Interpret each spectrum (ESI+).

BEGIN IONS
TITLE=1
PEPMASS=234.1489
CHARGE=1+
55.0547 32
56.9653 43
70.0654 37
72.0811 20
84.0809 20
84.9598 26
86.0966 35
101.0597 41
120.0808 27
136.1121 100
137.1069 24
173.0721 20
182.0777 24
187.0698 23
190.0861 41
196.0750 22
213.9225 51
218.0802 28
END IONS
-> Composition C14H20NO2+; not identified further. Retention 2.0 min.
Peak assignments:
  55.0547 C4H7+
  70.0654 C4H8N+
  72.0811 C4H10N+
  84.0809 C5H10N+
  86.0966 C5H12N+
  101.0597 C5H9O2+
  120.0808 C8H10N+
  136.1121 C9H14N+
  190.0861 C11H12NO2+

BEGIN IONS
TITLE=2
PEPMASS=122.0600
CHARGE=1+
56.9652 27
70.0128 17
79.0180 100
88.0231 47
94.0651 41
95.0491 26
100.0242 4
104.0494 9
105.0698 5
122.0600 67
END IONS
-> Composition C7H8NO+; not identified further. This ion alone may not settle the call. Retention 2.0 min.
Peak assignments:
  79.0180 C5H3O+
  94.0651 C6H8N+
  95.0491 C6H7O+
  104.0494 C7H6N+
  122.0600 C7H8NO+ precursor

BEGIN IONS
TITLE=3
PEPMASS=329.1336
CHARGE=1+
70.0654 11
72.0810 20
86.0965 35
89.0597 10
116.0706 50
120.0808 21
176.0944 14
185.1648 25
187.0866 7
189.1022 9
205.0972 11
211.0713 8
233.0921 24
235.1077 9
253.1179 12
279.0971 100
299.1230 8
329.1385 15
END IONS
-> Likely formula C14H20N2O7 ([M+H]+, ion C14H21N2O7+). Likely class: Carboxylic acids and derivatives. Retention 2.0 min.
Peak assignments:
  70.0654 C4H8N+
  72.0810 C4H10N+
  86.0965 C5H12N+
  89.0597 C4H9O2+
  116.0706 C5H10NO2+
  120.0808 C8H10N+
  176.0944 C10H12N2O+•
  187.0866 C11H11N2O+
  189.1022 C11H13N2O+
  205.0972 C11H13N2O2+
  211.0713 C9H11N2O4+
  233.0921 C12H13N2O3+
  235.1077 C12H15N2O3+
  253.1179 C12H17N2O4+
  279.0971 C13H15N2O5+
  299.1230 C13H19N2O6+
Ranked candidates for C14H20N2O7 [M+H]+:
  COC1=C(NC(C(=O)O)C(C)O)C=C(CO)CC1=NCC(=O)O (in silico) 10%
  CC=C(NC1=C(OC)C(=NCC(=O)O)CC(O)(CO)C1)C(=O)O 8%
  none of these 82%

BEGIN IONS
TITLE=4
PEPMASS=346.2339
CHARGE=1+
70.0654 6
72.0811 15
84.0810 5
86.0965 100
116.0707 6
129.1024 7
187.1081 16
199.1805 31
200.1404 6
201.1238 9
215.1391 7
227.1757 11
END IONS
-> Likely formula C16H31N3O5 ([M+H]+, ion C16H32N3O5+). Likely class: Polypeptides. Retention 1.7 min.
Peak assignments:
  70.0654 C4H8N+
  72.0811 C4H10N+
  84.0810 C5H10N+
  86.0965 C5H12N+
  116.0707 C5H10NO2+
  129.1024 C6H13N2O+
  187.1081 C8H15N2O3+
  199.1805 C11H23N2O+
  201.1238 C9H17N2O3+
  215.1391 C10H19N2O3+
  227.1757 C12H23N2O2+

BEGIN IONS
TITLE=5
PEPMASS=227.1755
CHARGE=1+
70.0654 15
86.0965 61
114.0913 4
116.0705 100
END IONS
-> Composition C12H23N2O2+; not identified further. Likely class: Carboxylic acids and derivatives. Retention 0.9 min.
Peak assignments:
  70.0654 C4H8N+
  86.0965 C5H12N+
  114.0913 C6H12NO+
  116.0705 C5H10NO2+

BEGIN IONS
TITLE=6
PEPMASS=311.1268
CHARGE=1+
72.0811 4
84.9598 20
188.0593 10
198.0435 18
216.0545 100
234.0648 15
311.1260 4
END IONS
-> No annotation. Retention 0.9 min.

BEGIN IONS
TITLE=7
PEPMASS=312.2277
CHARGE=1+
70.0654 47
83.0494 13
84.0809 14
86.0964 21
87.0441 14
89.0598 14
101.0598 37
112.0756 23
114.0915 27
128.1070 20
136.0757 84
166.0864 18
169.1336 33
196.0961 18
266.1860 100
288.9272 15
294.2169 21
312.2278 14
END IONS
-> Likely formula C16H29N3O3 ([M+H]+, ion C16H30N3O3+). Retention 1.8 min.
Peak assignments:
  70.0654 C4H8N+
  83.0494 C5H7O+
  84.0809 C5H10N+
  86.0964 C5H12N+
  87.0441 C4H7O2+
  101.0598 C5H9O2+
  112.0756 C6H10NO+
  114.0915 C6H12NO+
  128.1070 C7H14NO+
  136.0757 C8H10NO+
  166.0864 C9H12NO2+
  169.1336 C9H17N2O+
  196.0961 C10H14NO3+
  266.1860 C14H24N3O2+
  294.2169 C16H28N3O2+
  312.2278 C16H30N3O3+ precursor

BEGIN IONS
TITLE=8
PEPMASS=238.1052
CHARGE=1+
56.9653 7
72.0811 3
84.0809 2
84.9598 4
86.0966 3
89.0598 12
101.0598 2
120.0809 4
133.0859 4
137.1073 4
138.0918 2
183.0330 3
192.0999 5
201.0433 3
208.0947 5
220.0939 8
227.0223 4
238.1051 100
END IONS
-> Composition C10H17NNaO4+; not identified further. Likely class: Carboxylic acids and derivatives. This ion alone may not settle the call. Retention 1.3 min.
Peak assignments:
  72.0811 C4H10N+
  84.0809 C5H10N+
  86.0966 C5H12N+
  89.0598 C4H9O2+
  101.0598 C5H9O2+
  120.0809 C8H10N+
  133.0859 C6H13O3+
  138.0918 C8H12NO+
  192.0999 C9H15NNaO2+
  208.0947 C9H15NNaO3+
  220.0939 C10H15NNaO3+
  238.1051 C10H17NNaO4+ precursor

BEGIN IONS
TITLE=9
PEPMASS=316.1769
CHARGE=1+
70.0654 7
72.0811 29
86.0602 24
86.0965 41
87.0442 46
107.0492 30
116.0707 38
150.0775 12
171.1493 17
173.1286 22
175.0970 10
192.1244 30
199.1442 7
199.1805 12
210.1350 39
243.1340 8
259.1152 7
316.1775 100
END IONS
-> Formula only (level 4): C16H21N5O2, [M+H]+. Retention 1.7 min.
Peak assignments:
  70.0654 C4H8N+
  72.0811 C4H10N+
  86.0602 C4H8NO+
  86.0965 C5H12N+
  87.0442 C4H7O2+
  107.0492 C7H7O+
  116.0707 C5H10NO2+
  150.0775 C6H8N5+
  173.1286 C8H17N2O2+
  175.0970 C9H11N4+
  192.1244 C9H14N5+
  199.1442 C10H19N2O2+
  210.1350 C9H16N5O+
  316.1775 C16H22N5O2+ precursor

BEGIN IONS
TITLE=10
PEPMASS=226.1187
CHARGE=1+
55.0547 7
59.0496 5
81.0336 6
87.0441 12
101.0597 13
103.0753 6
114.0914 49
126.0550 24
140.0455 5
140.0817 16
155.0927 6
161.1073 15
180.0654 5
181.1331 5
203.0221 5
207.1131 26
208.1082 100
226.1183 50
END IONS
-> Likely formula C10H15N3O3 ([M+H]+, ion C10H16N3O3+). Retention 1.0 min.
Peak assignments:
  55.0547 C4H7+
  59.0496 C3H7O+
  81.0336 C5H5O+
  87.0441 C4H7O2+
  101.0597 C5H9O2+
  103.0753 C5H11O2+
  114.0914 C6H12NO+
  126.0550 C6H8NO2+
  140.0455 C5H6N3O2+
  140.0817 C6H10N3O+
  180.0654 C9H10NO3+
  208.1082 C10H14N3O2+
  226.1183 C10H16N3O3+ precursor

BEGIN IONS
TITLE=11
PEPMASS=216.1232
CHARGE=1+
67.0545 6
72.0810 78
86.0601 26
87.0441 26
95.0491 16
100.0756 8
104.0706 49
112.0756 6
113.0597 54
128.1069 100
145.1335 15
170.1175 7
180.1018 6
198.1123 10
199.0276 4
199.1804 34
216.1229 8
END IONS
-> Composition C10H18NO4+; not identified further. Likely class: Carboxylic acids and derivatives. Retention 1.1 min.
Peak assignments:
  67.0545 C5H7+
  72.0810 C4H10N+
  86.0601 C4H8NO+
  87.0441 C4H7O2+
  95.0491 C6H7O+
  100.0756 C5H10NO+
  104.0706 C4H10NO2+
  112.0756 C6H10NO+
  113.0597 C6H9O2+
  128.1069 C7H14NO+
  170.1175 C9H16NO2+
  180.1018 C10H14NO2+
  198.1123 C10H16NO3+
  216.1229 C10H18NO4+ precursor

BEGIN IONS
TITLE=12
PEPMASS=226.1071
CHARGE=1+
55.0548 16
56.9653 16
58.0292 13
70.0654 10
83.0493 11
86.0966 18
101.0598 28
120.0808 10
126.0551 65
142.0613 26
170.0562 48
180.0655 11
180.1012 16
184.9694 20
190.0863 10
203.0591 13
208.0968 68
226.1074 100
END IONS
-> Composition C11H16NO4+; not identified further. Retention 1.4 min.
Peak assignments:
  55.0548 C4H7+
  58.0292 C2H4NO+
  70.0654 C4H8N+
  83.0493 C5H7O+
  86.0966 C5H12N+
  101.0598 C5H9O2+
  120.0808 C8H10N+
  126.0551 C6H8NO2+
  180.0655 C9H10NO3+
  180.1012 C10H14NO2+
  190.0863 C11H12NO2+
  208.0968 C11H14NO3+
  226.1074 C11H16NO4+ precursor

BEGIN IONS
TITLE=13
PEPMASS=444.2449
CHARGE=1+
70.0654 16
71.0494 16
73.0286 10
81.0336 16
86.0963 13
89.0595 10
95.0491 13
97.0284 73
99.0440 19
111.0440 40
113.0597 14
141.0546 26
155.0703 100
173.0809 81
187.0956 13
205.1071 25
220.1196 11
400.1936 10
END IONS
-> Likely formula C18H34O11 ([M+NH4]+, ion C18H38NO11+). Likely class: Organooxygen compounds. Retention 1.7 min.
Peak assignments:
  71.0494 C4H7O+
  73.0286 C3H5O2+
  81.0336 C5H5O+
  89.0595 C4H9O2+
  95.0491 C6H7O+
  97.0284 C5H5O2+
  99.0440 C5H7O2+
  111.0440 C6H7O2+
  113.0597 C6H9O2+
  141.0546 C7H9O3+
  155.0703 C8H11O3+
  173.0809 C8H13O4+
  187.0956 C9H15O4+
  205.1071 C9H17O5+
Ranked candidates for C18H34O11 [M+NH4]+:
  COCC1OC(OC2C(COC)OC(O)C(OC)C2OC)C(OC)C(OC)C1O 27%
  COCC1OC(OC2C(CO)OC(O)C(OC)C2OC)C(OC)C(OC)C1OC 6%
  none of these 67%

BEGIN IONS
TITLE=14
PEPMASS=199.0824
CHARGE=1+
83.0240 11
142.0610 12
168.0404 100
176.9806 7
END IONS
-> Likely formula C7H10N4O3 ([M+H]+, ion C7H11N4O3+). Retention 1.2 min.
Peak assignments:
  83.0240 C3H3N2O+
  142.0610 C5H8N3O2+
  168.0404 C6H6N3O3+
Ranked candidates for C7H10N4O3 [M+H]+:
  1,9-dimethyl-3,4,5,7-tetrahydropurine-2,6,8-trione, CN1C(=O)NC2C(NC(=O)N2C)C1=O 14%
  N,1,3-trimethyl-4-nitropyrazole-5-carboxamide, CNC(=O)c1c([N+](=O)[O-])c(C)nn1C 5%
  2-hydroxy-1,7-dimethyl-3,9-dihydro-2H-purine-6,8-dione, CN1C(=O)c2c([nH]c(=O)n2C)NC1O 4%
  6-amino-N,3-dimethyl-2,4-dioxo-1H-pyrimidine-5-carboxamide, CNC(=O)c1c(N)[nH]c(=O)n(C)c1=O 4%
  none of these 73%

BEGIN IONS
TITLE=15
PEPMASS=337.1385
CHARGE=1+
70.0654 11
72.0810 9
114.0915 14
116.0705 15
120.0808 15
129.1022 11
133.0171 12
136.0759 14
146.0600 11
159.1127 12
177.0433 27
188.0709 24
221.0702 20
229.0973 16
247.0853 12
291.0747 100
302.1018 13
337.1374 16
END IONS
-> Likely formula C16H20N2O6 ([M+H]+, ion C16H21N2O6+). Retention 0.9 min.
Peak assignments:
  70.0654 C4H8N+
  72.0810 C4H10N+
  114.0915 C6H12NO+
  116.0705 C5H10NO2+
  120.0808 C8H10N+
  129.1022 C6H13N2O+
  136.0759 C8H10NO+
  146.0600 C9H8NO+
  159.1127 C7H15N2O2+
  188.0709 C11H10NO2+
  221.0702 C14H9N2O+
  229.0973 C13H13N2O2+
  247.0853 C16H11N2O+
  291.0747 C14H13NO6+•
  302.1018 C16H16NO5+
  337.1374 C16H21N2O6+ precursor

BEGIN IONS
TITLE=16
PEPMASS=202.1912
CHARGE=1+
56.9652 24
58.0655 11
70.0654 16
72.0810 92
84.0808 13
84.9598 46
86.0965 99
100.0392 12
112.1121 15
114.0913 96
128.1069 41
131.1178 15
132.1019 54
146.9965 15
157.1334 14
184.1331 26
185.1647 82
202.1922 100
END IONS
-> Likely formula C10H23N3O ([M+H]+, ion C10H24N3O+). Retention 0.9 min.
Peak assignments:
  58.0655 C3H8N+
  70.0654 C4H8N+
  72.0810 C4H10N+
  84.0808 C5H10N+
  86.0965 C5H12N+
  112.1121 C7H14N+
  114.0913 C6H12NO+
  128.1069 C7H14NO+
  131.1178 C6H15N2O+
  157.1334 C8H17N2O+
  185.1647 C10H21N2O+
  202.1922 C10H24N3O+ precursor
Ranked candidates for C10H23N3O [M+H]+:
  N-[4-(4-aminobutylamino)butyl]acetamide, CC(=O)NCCCCNCCCCN 11%
  N-[3-(4-aminobutylamino)propyl]propanamide, CCC(=O)NCCCNCCCCN (in silico) 3%
  none of these 86%

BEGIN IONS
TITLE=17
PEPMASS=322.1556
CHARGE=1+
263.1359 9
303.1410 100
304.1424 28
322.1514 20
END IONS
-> Unassigned. Retention 1.7 min.

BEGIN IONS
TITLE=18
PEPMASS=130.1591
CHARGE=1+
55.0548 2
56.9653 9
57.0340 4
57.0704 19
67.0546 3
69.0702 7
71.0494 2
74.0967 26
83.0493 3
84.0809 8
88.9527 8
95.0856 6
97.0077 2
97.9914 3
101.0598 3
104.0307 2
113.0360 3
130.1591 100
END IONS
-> Composition C8H20N+; not identified further. Likely class: Organonitrogen compounds. Retention 1.4 min.
Peak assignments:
  55.0548 C4H7+
  57.0704 C4H9+
  69.0702 C5H9+
  74.0967 C4H12N+
  130.1591 C8H20N+ precursor

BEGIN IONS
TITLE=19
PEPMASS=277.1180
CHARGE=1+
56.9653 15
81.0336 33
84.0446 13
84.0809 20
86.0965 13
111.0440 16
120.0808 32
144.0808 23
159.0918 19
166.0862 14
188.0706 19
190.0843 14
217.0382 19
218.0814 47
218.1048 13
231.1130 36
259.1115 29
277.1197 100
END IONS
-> Likely formula C14H16N2O4 ([M+H]+, ion C14H17N2O4+). Retention 1.2 min.
Peak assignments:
  81.0336 C5H5O+
  84.0446 C4H6NO+
  84.0809 C5H10N+
  86.0965 C5H12N+
  111.0440 C6H7O2+
  120.0808 C8H10N+
  144.0808 C10H10N+
  159.0918 C10H11N2+
  166.0862 C9H12NO2+
  188.0706 C11H10NO2+
  218.0814 C12H12NO3+
  218.1048 C12H14N2O2+•
  231.1130 C13H15N2O2+
  277.1197 C14H17N2O4+ precursor

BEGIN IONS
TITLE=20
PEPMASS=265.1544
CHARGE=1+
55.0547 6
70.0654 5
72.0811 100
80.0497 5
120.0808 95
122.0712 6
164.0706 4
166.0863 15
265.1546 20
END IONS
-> [M+H]+ of Valylphenylalanine (C14H20N2O3); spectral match. CC(C)C(N)C(=O)NC(Cc1ccccc1)C(=O)O. Compound class: Carboxylic acids and derivatives. Retention 1.8 min.
Peak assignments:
  72.0811 C4H10N+ valine immonium
  120.0808 C8H10N+ phenylalanine immonium
  166.0863 C9H12NO2+ from *NC(Cc1ccccc1)C(=O)O
  265.1546 C14H21N2O3+ precursor

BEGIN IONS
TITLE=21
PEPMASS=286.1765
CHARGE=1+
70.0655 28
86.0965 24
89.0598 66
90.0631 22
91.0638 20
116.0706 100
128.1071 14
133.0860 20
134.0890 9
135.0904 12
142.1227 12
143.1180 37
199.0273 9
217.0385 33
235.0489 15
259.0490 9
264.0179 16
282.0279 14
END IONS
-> Likely formula C13H23N3O4 ([M+H]+, ion C13H24N3O4+). Likely class: Carboxylic acids and derivatives. Retention 1.6 min.
Peak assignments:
  70.0655 C4H8N+
  86.0965 C5H12N+
  89.0598 C4H9O2+
  116.0706 C5H10NO2+
  128.1071 C7H14NO+
  133.0860 C6H13O3+
  142.1227 C8H16NO+
  143.1180 C7H15N2O+
Ranked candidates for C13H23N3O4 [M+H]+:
  Gly-Ile-Pro, CCC(C)C(NC(=O)CN)C(=O)N1CCCC1C(=O)O 42%
  none of these 58%

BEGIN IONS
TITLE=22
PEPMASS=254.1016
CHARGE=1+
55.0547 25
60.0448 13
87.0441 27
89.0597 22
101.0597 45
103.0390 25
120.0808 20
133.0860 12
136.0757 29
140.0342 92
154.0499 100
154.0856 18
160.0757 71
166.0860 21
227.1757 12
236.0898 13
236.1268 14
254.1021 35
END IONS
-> Likely formula C12H15NO5 ([M+H]+, ion C12H16NO5+). Retention 1.0 min.
Peak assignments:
  55.0547 C4H7+
  60.0448 C2H6NO+
  87.0441 C4H7O2+
  89.0597 C4H9O2+
  101.0597 C5H9O2+
  103.0390 C4H7O3+
  120.0808 C8H10N+
  133.0860 C6H13O3+
  136.0757 C8H10NO+
  140.0342 C6H6NO3+
  154.0499 C7H8NO3+
  154.0856 C8H12NO2+
  160.0757 C10H10NO+
  166.0860 C9H12NO2+
  254.1021 C12H16NO5+ precursor

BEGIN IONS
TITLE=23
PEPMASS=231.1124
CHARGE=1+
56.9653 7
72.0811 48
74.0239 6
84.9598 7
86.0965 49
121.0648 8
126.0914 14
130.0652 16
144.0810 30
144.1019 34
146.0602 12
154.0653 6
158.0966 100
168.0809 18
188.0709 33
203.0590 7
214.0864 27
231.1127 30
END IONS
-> Composition C13H15N2O2+; not identified further. Likely class: Harmala alkaloids. Retention 1.6 min.
Peak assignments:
  72.0811 C4H10N+
  74.0239 C2H4NO2+
  121.0648 C8H9O+
  126.0914 C7H12NO+
  130.0652 C9H8N+
  144.0810 C10H10N+
  146.0602 C9H8NO+
  154.0653 C11H8N+
  158.0966 C11H12N+
  168.0809 C12H10N+
  188.0709 C11H10NO2+
  214.0864 C13H12NO2+
  231.1127 C13H15N2O2+ precursor

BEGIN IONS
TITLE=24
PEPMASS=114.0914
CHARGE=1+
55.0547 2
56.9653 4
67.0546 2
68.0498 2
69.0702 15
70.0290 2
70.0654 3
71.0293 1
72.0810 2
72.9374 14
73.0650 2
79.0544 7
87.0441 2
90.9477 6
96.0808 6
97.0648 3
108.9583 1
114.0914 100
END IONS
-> Composition C6H12NO+; not identified further. Retention 1.3 min.
Peak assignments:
  55.0547 C4H7+
  67.0546 C5H7+
  68.0498 C4H6N+
  69.0702 C5H9+
  70.0290 C3H4NO+
  70.0654 C4H8N+
  72.0810 C4H10N+
  73.0650 C4H9O+
  79.0544 C6H7+
  96.0808 C6H10N+
  97.0648 C6H9O+
  114.0914 C6H12NO+ precursor

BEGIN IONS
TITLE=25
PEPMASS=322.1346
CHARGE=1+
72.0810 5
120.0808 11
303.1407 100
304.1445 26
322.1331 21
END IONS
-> Unknown. Retention 1.2 min.

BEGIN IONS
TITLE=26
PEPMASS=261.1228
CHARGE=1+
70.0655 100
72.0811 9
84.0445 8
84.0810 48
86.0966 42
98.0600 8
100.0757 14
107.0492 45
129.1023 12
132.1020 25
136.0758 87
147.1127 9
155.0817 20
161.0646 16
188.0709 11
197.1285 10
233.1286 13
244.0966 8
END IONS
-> Unknown. Retention 1.3 min.

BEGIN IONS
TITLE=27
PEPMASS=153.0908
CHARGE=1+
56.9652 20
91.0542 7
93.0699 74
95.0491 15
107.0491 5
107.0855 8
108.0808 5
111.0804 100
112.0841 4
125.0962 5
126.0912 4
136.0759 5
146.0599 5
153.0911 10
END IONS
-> Composition C9H13O2+; not identified further. Retention 2.1 min.
Peak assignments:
  91.0542 C7H7+
  93.0699 C7H9+
  95.0491 C6H7O+
  107.0491 C7H7O+
  107.0855 C8H11+
  111.0804 C7H11O+
  125.0962 C8H13O+
  153.0911 C9H13O2+ precursor

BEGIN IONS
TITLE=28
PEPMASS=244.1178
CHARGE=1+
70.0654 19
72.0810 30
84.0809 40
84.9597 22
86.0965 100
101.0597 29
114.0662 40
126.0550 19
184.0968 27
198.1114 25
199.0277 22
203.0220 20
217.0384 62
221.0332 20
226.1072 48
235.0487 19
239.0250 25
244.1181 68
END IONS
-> Composition C11H18NO5+; not identified further. Retention 1.1 min.
Peak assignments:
  70.0654 C4H8N+
  72.0810 C4H10N+
  84.0809 C5H10N+
  86.0965 C5H12N+
  101.0597 C5H9O2+
  126.0550 C6H8NO2+
  184.0968 C9H14NO3+
  198.1114 C10H16NO3+
  226.1072 C11H16NO4+
  244.1181 C11H18NO5+ precursor

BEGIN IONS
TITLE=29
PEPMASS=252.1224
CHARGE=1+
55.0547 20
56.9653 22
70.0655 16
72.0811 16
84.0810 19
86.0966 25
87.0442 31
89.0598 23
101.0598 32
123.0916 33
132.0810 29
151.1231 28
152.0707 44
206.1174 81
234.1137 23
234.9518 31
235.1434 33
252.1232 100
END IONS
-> Composition C13H18NO4+; not identified further. Retention 1.6 min.
Peak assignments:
  55.0547 C4H7+
  70.0655 C4H8N+
  72.0811 C4H10N+
  84.0810 C5H10N+
  86.0966 C5H12N+
  87.0442 C4H7O2+
  89.0598 C4H9O2+
  101.0598 C5H9O2+
  132.0810 C9H10N+
  152.0707 C8H10NO2+
  206.1174 C12H16NO2+
  234.1137 C13H16NO3+
  252.1232 C13H18NO4+ precursor

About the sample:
Source: Homo sapiens
Instrument: Q Exactive
Study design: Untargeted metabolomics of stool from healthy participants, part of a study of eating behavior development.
Method: C18 RP-UHPLC, Q Exactive, positive mode
Extract: ethanol-water (9:1)
Clinical group: healthy
Material: stool
Project: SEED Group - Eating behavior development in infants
